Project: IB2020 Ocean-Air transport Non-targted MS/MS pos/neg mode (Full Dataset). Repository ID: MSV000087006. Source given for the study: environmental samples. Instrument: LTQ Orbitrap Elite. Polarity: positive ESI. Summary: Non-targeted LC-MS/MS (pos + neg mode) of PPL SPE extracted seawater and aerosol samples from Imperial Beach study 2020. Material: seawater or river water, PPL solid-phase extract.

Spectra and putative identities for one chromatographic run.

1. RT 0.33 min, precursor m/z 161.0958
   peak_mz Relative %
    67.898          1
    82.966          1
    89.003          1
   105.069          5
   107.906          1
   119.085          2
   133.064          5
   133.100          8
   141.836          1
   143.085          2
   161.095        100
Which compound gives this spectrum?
Composition C11H13O+; not identified further. Possibly formed in the source. (p = 1.00).
Peaks: 161.095: precursor; 143.085: C11H11+ (loss of H2O); 133.100: C10H13+ (loss of CO); 133.064: C9H9O+ (loss of C2H4); 119.085: C9H11+ (loss of C2H2O); 105.069: C8H9+ (loss of C3H4O)

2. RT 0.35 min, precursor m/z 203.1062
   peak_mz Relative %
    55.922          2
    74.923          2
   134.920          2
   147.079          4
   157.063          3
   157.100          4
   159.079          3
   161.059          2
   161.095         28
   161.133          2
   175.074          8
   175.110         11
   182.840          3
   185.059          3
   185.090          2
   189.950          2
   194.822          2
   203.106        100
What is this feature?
Composition C13H15O2+; not identified further. (p = 1.00).
Peaks: 203.106: precursor; 175.110: C12H15O+ (loss of CO); 175.074: C11H11O2+ (loss of C2H4); 161.095: C11H13O+ (loss of C2H2O); 161.059: C10H9O2+ (loss of C3H6); 159.079: C11H11O+ (loss of C2H4O); 157.100: C12H13+ (loss of CH2O2); 157.063: C11H9O+ (loss of C2H6O); 147.079: C10H11O+ (loss of C3H4O)

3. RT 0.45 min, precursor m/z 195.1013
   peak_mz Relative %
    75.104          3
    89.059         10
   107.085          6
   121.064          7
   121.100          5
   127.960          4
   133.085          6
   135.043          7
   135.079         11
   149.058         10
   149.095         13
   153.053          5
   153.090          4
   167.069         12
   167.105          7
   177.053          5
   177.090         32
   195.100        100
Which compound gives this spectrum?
Likely formula C11H14O3 ([M+H]+, ion C11H15O3+). (p = 0.97).
Peaks: 195.100: precursor; 177.090: C11H13O2+ (loss of H2O); 167.105: C10H15O2+ (loss of CO); 167.069: C9H11O3+ (loss of C2H4); 153.090: C9H13O2+ (loss of C2H2O); 153.053: C8H9O3+ (loss of C3H6); 149.095: C10H13O+ (loss of CH2O2); 149.058: C9H9O2+ (loss of C2H6O); 135.079: C9H11O+ (loss of C2H4O2); 135.043: C8H7O2+ (loss of C3H8O); 121.100: C9H13+ (loss of C2H2O3); 121.064: C8H9O+ (loss of C3H6O2); 107.085: C8H11+ (loss of C3H4O3)

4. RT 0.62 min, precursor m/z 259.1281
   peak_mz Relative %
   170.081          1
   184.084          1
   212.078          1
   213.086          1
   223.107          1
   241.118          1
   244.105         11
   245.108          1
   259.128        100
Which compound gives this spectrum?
Likely formula C11H18N2O5 ([M+H]+, ion C11H19N2O5+). (p = 0.99).
Peaks: 259.128: precursor; 244.105: C10H16N2O5+•; 241.118: C11H17N2O4+ (loss of H2O); 223.107: C11H15N2O3+ (loss of 2 H2O); 213.086: C9H13N2O4+ (loss of C2H6O); 170.081: C8H12NO3+ (loss of C3H7NO2)
Structure candidates for C11H18N2O5 [M+H]+, most likely first: 39% aplysiapalythine C, CN=C1CC(O)(CO)CC(NCC(=O)O)=C1OC; 61% not listed

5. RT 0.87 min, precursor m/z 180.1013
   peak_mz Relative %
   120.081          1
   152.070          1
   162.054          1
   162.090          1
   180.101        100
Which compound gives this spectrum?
Likely formula C10H13NO2 ([M+H]+, ion C10H14NO2+). (p = 0.91).
Peaks: 180.101: precursor; 162.090: C10H12NO+ (loss of H2O); 152.070: C8H10NO2+ (loss of C2H4); 120.081: C8H10N+ (loss of C2H4O2)
Structure candidates for C10H13NO2 [M+H]+, most likely first: 9% 1-[(2E)-7-hydroxy-5-methyl-4,5-dihydroazocin-8-yl]ethanone, CC(=O)C1=NC=CCC(C)C=C1O; 7% CC(=O)c1c(C)cc2n1CCC2O (in silico); 84% not listed

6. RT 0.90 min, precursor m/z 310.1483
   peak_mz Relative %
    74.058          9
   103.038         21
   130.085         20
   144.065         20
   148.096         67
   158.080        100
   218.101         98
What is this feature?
Composition C12H24NO8+; not identified further. (p = 0.97).
Peaks: 218.101: C9H16NO5+ (loss of C3H8O3); 158.080: C7H12NO3+ (loss of C5H12O5); 148.096: C6H14NO3+ (loss of C6H10O5); 144.065: C6H10NO3+ (loss of C6H14O5); 130.085: C6H12NO2+ (loss of C6H12O6); 103.038: C4H7O3+

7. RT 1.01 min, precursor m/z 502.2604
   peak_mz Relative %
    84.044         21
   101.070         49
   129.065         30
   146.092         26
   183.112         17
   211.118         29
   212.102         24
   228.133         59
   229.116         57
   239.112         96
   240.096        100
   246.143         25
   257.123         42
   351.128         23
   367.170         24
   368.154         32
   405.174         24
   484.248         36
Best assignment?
Likely formula C20H35N7O8 ([M+H]+, ion C20H36N7O8+). Class: Polypeptides. (p = 0.93).
Peaks: 484.248: C20H34N7O7+ (loss of H2O); 405.174: C19H25N4O6+ (loss of CH11N3O2); 368.154: C15H22N5O6+ (loss of C5H14N2O2); 367.170: C15H23N6O5+ (loss of C5H13NO3); 257.123: C10H17N4O4+; 246.143: C10H20N3O4+; 240.096: C10H14N3O4+; 239.112: C10H15N4O3+; 229.116: C10H17N2O4+; 228.133: C10H18N3O3+; 212.102: C9H14N3O3+; 211.118: C9H15N4O2+; 183.112: C9H15N2O2+; 146.092: C5H12N3O2+; 129.065: C5H9N2O2+; 101.070: C4H9N2O+; 84.044: C4H6NO+
Structure candidates for C20H35N7O8 [M+H]+, most likely first: 17% CC(C)C(NC(=O)C(CCC(N)=O)NC(=O)C(CCC(N)=O)NC(=O)C(N)CCC(N)=O)C(=O)O (in silico); 83% not listed

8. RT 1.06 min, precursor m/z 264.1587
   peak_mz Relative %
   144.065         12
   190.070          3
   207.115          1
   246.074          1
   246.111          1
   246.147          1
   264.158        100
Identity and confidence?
Composition C15H22NO3+; not identified further. (p = 0.94).
Peaks: 264.158: precursor; 246.147: C15H20NO2+ (loss of H2O); 144.065: C6H10NO3+ (loss of C9H12)

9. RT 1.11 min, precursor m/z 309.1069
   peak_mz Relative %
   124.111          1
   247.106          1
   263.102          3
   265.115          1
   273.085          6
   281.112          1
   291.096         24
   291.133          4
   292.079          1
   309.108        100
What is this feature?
Composition C14H17N2O6+; not identified further. (p = 1.00).
Peaks: 309.108: precursor; 292.079: C14H14NO6+ (loss of NH3); 291.096: C14H15N2O5+ (loss of H2O); 281.112: C13H17N2O5+ (loss of CO); 273.085: C14H13N2O4+ (loss of 2 H2O); 263.102: C13H15N2O4+ (loss of CH2O2); 247.106: C13H15N2O3+ (loss of CH2O3); 124.111: C8H14N+ (loss of C6H3NO6)
Structure candidates, most likely first: 21% Indicaxanthin, O=C([O-])C1=CC(=CC=[N+]2CCCC2C(=O)O)CC(C(=O)O)N1 as [M+H]+; 4% O=C(O)C1=NC(C(=O)O)CC(C=CNC(CCCO)C(=O)O)=C1 as [M+H-H2O]+; 75% not listed

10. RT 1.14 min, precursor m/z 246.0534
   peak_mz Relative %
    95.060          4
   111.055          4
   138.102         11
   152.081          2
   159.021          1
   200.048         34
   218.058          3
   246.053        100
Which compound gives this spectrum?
C8H12N3O4S+ fits the precursor and fragments; [M+H]+ of C8H11N3O4S. Structure not assigned.
Peaks: 246.053: precursor; 218.058: C7H12N3O3S+ (loss of CO); 200.048: C7H10N3O2S+ (loss of CH2O2); 159.021: C5H7N2O2S+ (loss of C3H5NO2); 152.081: C7H10N3O+ (loss of CH2O3S); 138.102: C7H12N3+ (loss of CO4S); 111.055: C5H7N2O+ (loss of C3H5NO3S); 95.060: C5H7N2+ (loss of C3H5NO4S)

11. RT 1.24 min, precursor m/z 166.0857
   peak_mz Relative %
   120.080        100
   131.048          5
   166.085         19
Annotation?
Composition C9H12NO2+; not identified further. (p = 1.00).
Peaks: 166.085: precursor; 131.048: C9H7O+ (loss of H2O + NH3); 120.080: C8H10N+ (loss of CH2O2)
Structure candidates, most likely first: 30% Cinnamic acid, O=C(O)C=Cc1ccccc1 as [M+NH4]+; 13% Phenylalanine, NC(Cc1ccccc1)C(=O)O as [M+H]+; 57% not listed

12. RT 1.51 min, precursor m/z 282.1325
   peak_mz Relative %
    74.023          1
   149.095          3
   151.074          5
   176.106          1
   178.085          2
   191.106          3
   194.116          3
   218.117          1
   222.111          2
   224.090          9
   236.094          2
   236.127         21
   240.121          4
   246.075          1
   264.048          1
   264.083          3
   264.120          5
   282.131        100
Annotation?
Likely formula C14H19NO5 ([M+H]+, ion C14H20NO5+). Class: Carboxylic acids and derivatives. (p = 0.97).
Peaks: 282.131: precursor; 264.120: C14H18NO4+ (loss of H2O); 240.121: C12H18NO4+ (loss of C2H2O); 236.127: C13H18NO3+ (loss of CH2O2); 224.090: C11H14NO4+ (loss of C3H6O); 222.111: C12H16NO3+ (loss of C2H4O2); 218.117: C13H16NO2+ (loss of CH2O2 + H2O); 194.116: C11H16NO2+ (loss of C3H4O3); 191.106: C12H15O2+ (loss of C2H5NO3); 178.085: C10H12NO2+ (loss of C4H8O3); 176.106: C11H14NO+ (loss of C3H6O4); 151.074: C9H11O2+ (loss of C5H9NO3); 149.095: C10H13O+ (loss of C4H7NO4); 74.023: C2H4NO2+

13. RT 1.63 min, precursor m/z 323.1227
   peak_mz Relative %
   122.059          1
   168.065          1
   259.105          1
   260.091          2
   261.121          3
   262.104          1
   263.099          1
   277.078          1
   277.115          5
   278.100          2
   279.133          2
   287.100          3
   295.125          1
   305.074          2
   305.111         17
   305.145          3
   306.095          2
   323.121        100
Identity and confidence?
Composition C15H19N2O6+; not identified further. (p = 1.00).
Peaks: 323.121: precursor; 306.095: C15H16NO6+ (loss of NH3); 305.111: C15H17N2O5+ (loss of H2O); 287.100: C15H15N2O4+ (loss of 2 H2O); 279.133: C14H19N2O4+ (loss of CO2); 278.100: C14H16NO5+ (loss of CH3NO); 261.121: C14H17N2O3+ (loss of CH2O3); 260.091: C14H14NO4+ (loss of CH5NO2); 168.065: C8H10NO3+ (loss of C7H9NO3); 122.059: C7H8NO+

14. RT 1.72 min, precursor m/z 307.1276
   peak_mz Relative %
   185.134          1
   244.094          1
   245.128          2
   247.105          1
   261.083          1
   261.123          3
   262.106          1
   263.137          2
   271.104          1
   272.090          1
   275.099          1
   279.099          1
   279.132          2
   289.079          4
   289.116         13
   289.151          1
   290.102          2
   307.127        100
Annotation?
Composition C15H19N2O5+; not identified further. (p = 0.99).
Peaks: 307.127: precursor; 289.116: C15H17N2O4+ (loss of H2O); 279.132: C14H19N2O4+ (loss of CO); 272.090: C15H14NO4+ (loss of H2O + NH3); 263.137: C14H19N2O3+ (loss of CO2); 262.106: C14H16NO4+ (loss of CH3NO); 245.128: C14H17N2O2+ (loss of CH2O3); 244.094: C14H14NO3+ (loss of CH5NO2)

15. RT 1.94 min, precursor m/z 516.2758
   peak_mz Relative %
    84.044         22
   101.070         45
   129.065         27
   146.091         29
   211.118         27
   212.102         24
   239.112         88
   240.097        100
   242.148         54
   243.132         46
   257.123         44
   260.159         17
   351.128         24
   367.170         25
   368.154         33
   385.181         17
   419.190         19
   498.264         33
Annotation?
Likely formula C21H37N7O8 ([M+H]+, ion C21H38N7O8+). (p = 0.99).
Peaks: 498.264: C21H36N7O7+ (loss of H2O); 419.190: C20H27N4O6+ (loss of CH11N3O2); 385.181: C15H25N6O6+ (loss of C6H13NO2); 368.154: C15H22N5O6+ (loss of C6H16N2O2); 367.170: C15H23N6O5+ (loss of C6H15NO3); 260.159: C11H22N3O4+; 257.123: C10H17N4O4+; 243.132: C11H19N2O4+; 242.148: C11H20N3O3+; 240.097: C10H14N3O4+; 239.112: C10H15N4O3+; 212.102: C9H14N3O3+; 211.118: C9H15N4O2+; 146.091: C5H12N3O2+; 129.065: C5H9N2O2+; 101.070: C4H9N2O+; 84.044: C4H6NO+
Structure candidates for C21H37N7O8 [M+H]+, most likely first: 7% CC(C)CC(NC(=O)C(CCC(N)=O)NC(=O)C(CCC(N)=O)NC(=O)C(N)CCC(N)=O)C(=O)O (in silico); 5% CCC(C)C(NC(=O)C(CCC(N)=O)NC(=O)C(CCC(N)=O)NC(=O)C(N)CCC(N)=O)C(=O)O (in silico); 88% not listed

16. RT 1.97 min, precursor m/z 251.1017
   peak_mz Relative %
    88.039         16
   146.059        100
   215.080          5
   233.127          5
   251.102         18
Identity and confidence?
Likely formula C12H14N2O4 ([M+H]+, ion C12H15N2O4+). (p = 0.80).
Peaks: 251.102: precursor; 215.080: C12H11N2O2+ (loss of 2 H2O); 146.059: C9H8NO+ (loss of C3H7NO3); 88.039: C3H6NO2+ (loss of C9H9NO2)
Structure candidates for C12H14N2O4 [M+H]+, most likely first: 10% COC(=O)C(N)CC1(O)C(=O)Nc2ccccc21 (in silico); 90% not listed

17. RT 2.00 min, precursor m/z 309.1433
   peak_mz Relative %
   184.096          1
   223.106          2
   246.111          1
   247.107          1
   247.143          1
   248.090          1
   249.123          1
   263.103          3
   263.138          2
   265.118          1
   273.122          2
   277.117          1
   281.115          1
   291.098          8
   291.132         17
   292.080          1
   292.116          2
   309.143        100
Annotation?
Composition C15H21N2O5+; not identified further. (p = 1.00).
Peaks: 309.143: precursor; 292.116: C15H18NO5+ (loss of NH3); 291.132: C15H19N2O4+ (loss of H2O); 277.117: C14H17N2O4+ (loss of CH4O); 273.122: C15H17N2O3+ (loss of 2 H2O); 263.138: C14H19N2O3+ (loss of CH2O2); 248.090: C13H14NO4+ (loss of C2H7NO); 247.143: C14H19N2O2+ (loss of CH2O3); 247.107: C13H15N2O3+ (loss of C2H6O2); 246.111: C14H16NO3+ (loss of CH5NO2); 223.106: C11H15N2O3+ (loss of C4H6O2); 184.096: C9H14NO3+ (loss of C6H7NO2)

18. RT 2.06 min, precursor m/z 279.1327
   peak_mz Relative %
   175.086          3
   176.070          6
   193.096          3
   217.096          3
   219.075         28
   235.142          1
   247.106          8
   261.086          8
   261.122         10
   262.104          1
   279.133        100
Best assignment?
Tentative composition C14H19N2O4+. (p = 0.81).
Peaks: 279.133: precursor; 261.122: C14H17N2O3+ (loss of H2O); 247.106: C13H15N2O3+ (loss of CH4O); 235.142: C13H19N2O2+ (loss of CO2); 219.075: C11H11N2O3+ (loss of C3H8O); 217.096: C12H13N2O2+ (loss of C2H6O2); 193.096: C10H13N2O2+ (loss of C4H6O2); 176.070: C10H10NO2+ (loss of C4H9NO2); 175.086: C10H11N2O+ (loss of C4H8O3)

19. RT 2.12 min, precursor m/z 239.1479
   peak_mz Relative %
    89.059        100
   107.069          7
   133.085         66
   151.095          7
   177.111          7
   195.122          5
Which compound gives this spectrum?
Composition C10H23O6+; not identified further. Class: Organooxygen compounds. (p = 1.00).
Peaks: 195.122: C8H19O5+ (loss of C2H4O); 177.111: C8H17O4+ (loss of C2H6O2); 151.095: C6H15O4+ (loss of C4H8O2); 133.085: C6H13O3+ (loss of C4H10O3); 107.069: C4H11O3+ (loss of C6H12O3); 89.059: C4H9O2+ (loss of C6H14O4)

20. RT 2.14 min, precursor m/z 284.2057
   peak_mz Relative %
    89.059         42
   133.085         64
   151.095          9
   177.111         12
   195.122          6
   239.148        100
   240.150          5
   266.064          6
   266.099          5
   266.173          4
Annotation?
Likely formula C12H26O6 ([M+NH4]+, ion C12H30NO6+). Class: Organooxygen compounds. (p = 0.92).
Peaks: 239.148: C10H23O6+ (loss of C2H7N); 195.122: C8H19O5+ (loss of C4H11NO); 151.095: C6H15O4+ (loss of C6H15NO2); 133.085: C6H13O3+ (loss of C6H17NO3); 89.059: C4H9O2+ (loss of C8H21NO4)
Structure candidates for C12H26O6 [M+NH4]+, most likely first: 41% 3,6,9,12,15-Pentaoxaheptadecan-1-ol, CCOCCOCCOCCOCCOCCO; 59% not listed

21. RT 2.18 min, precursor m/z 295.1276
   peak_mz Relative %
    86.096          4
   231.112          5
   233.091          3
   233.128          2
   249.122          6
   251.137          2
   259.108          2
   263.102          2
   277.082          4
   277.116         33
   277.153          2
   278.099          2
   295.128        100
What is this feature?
Composition C14H19N2O5+; not identified further. (p = 1.00).
Peaks: 295.128: precursor; 277.116: C14H17N2O4+ (loss of H2O); 251.137: C13H19N2O3+ (loss of CO2); 249.122: C13H17N2O3+ (loss of CH2O2); 233.128: C13H17N2O2+ (loss of CH2O3); 233.091: C12H13N2O3+ (loss of C2H6O2); 231.112: C13H15N2O2+ (loss of CH2O2 + H2O); 86.096: C5H12N+

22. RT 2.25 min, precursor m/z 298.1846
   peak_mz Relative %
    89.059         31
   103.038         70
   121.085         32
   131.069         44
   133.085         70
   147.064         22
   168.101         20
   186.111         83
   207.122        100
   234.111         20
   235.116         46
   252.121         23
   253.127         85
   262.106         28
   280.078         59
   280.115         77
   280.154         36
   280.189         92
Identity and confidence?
Composition C12H28NO7+; not identified further. (p = 0.96).
Peaks: 253.127: C10H21O7+ (loss of C2H7N); 235.116: C10H19O6+ (loss of C2H9NO); 207.122: C9H19O5+ (loss of C3H9NO2); 186.111: C9H16NO3+ (loss of C3H12O4); 168.101: C9H14NO2+ (loss of C3H14O5); 147.064: C6H11O4+ (loss of C6H17NO3); 133.085: C6H13O3+ (loss of C6H15NO4); 131.069: C6H11O3+ (loss of C6H17NO4); 121.085: C5H13O3+ (loss of C7H15NO4); 103.038: C4H7O3+ (loss of C8H21NO4); 89.059: C4H9O2+

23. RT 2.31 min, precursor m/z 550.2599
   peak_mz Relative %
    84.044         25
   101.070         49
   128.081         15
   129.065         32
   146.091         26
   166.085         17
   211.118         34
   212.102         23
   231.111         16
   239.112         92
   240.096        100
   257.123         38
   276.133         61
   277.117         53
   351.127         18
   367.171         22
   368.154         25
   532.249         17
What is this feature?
Likely formula C24H35N7O8 ([M+H]+, ion C24H36N7O8+). (p = 1.00).
Peaks: 532.249: C24H34N7O7+ (loss of H2O); 368.154: C15H22N5O6+ (loss of C9H14N2O2); 367.171: C15H23N6O5+ (loss of C9H13NO3); 351.127: C15H19N4O6+ (loss of C9H17N3O2); 277.117: C14H17N2O4+; 276.133: C14H18N3O3+; 257.123: C10H17N4O4+; 240.096: C10H14N3O4+; 239.112: C10H15N4O3+; 231.111: C13H15N2O2+; 212.102: C9H14N3O3+; 211.118: C9H15N4O2+; 166.085: C9H12NO2+; 146.091: C5H12N3O2+; 129.065: C5H9N2O2+; 128.081: C5H10N3O+; 101.070: C4H9N2O+; 84.044: C4H6NO+
Structure candidates for C24H35N7O8 [M+H]+, most likely first: 17% NC(=O)CCC(N)C(=O)NC(CCC(N)=O)C(=O)NC(CCC(N)=O)C(=O)NC(Cc1ccccc1)C(=O)O (in silico); 3% CC(NC(=O)CN)C(=O)NC(CCC(N)=O)C(=O)NC(CCC(N)=O)C(=O)NC(Cc1ccccc1)C(=O)O (in silico); 80% not listed

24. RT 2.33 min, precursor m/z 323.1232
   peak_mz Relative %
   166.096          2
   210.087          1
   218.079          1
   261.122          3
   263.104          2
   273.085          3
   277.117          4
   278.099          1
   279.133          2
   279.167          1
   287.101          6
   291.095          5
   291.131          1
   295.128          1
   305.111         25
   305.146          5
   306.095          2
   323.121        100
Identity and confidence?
Composition C15H19N2O6+; not identified further. (p = 0.94).
Peaks: 323.121: precursor; 306.095: C15H16NO6+ (loss of NH3); 305.111: C15H17N2O5+ (loss of H2O); 291.095: C14H15N2O5+ (loss of CH4O); 287.101: C15H15N2O4+ (loss of 2 H2O); 279.133: C14H19N2O4+ (loss of CO2); 277.117: C14H17N2O4+ (loss of CH2O2); 273.085: C14H13N2O4+ (loss of CH6O2); 261.122: C14H17N2O3+ (loss of CH2O3); 218.079: C12H12NO3+ (loss of C3H7NO3)

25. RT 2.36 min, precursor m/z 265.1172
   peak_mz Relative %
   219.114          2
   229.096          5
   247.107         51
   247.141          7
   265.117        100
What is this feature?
Likely formula C13H16N2O4 ([M+H]+, ion C13H17N2O4+). (p = 0.74).
Peaks: 265.117: precursor; 247.107: C13H15N2O3+ (loss of H2O); 229.096: C13H13N2O2+ (loss of 2 H2O)

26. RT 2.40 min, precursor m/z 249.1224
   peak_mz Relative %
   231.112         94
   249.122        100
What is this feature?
Composition C13H17N2O3+; not identified further. (p = 0.96).
Peaks: 249.122: precursor; 231.112: C13H15N2O2+ (loss of H2O)

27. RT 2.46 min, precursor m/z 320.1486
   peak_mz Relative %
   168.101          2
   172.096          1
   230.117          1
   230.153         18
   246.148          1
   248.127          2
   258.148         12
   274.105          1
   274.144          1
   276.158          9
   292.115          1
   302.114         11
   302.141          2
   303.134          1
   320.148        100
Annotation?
Composition C17H22NO5+; not identified further. (p = 0.98).
Peaks: 320.148: precursor; 292.115: C15H18NO5+ (loss of C2H4); 276.158: C16H22NO3+ (loss of CO2); 274.105: C15H16NO4+ (loss of C2H6O); 258.148: C16H20NO2+ (loss of CH2O3); 248.127: C14H18NO3+ (loss of C3H4O2); 246.148: C15H20NO2+ (loss of C2H2O3); 230.153: C15H20NO+ (loss of C2H2O4); 172.096: C8H14NO3+ (loss of C9H8O2); 168.101: C9H14NO2+ (loss of C8H8O3)

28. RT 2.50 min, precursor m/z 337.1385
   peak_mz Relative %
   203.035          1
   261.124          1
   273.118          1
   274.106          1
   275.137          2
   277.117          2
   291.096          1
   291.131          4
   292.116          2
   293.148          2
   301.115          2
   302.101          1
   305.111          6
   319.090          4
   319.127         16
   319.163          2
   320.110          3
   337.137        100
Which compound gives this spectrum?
Tentative composition C16H21N2O6+. (p = 0.85).
Peaks: 337.137: precursor; 320.110: C16H18NO6+ (loss of NH3); 319.127: C16H19N2O5+ (loss of H2O); 305.111: C15H17N2O5+ (loss of CH4O); 293.148: C15H21N2O4+ (loss of CO2); 292.116: C15H18NO5+ (loss of CH3NO); 291.131: C15H19N2O4+ (loss of CH2O2); 291.096: C14H15N2O5+ (loss of C2H6O); 277.117: C14H17N2O4+ (loss of C2H4O2); 275.137: C15H19N2O3+ (loss of CH2O3); 274.106: C15H16NO4+ (loss of CH5NO2)

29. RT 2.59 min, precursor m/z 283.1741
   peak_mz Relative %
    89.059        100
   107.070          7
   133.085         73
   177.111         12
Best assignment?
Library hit: Hexaethylene glycol; C12H26O7; [M+H]+; OCCOCCOCCOCCOCCOCCO.
Peaks: 177.111: C8H17O4+ (loss of C4H10O3); 133.085: C6H13O3+ (loss of C6H14O4); 89.059: C4H9O2+ (loss of C8H18O5)
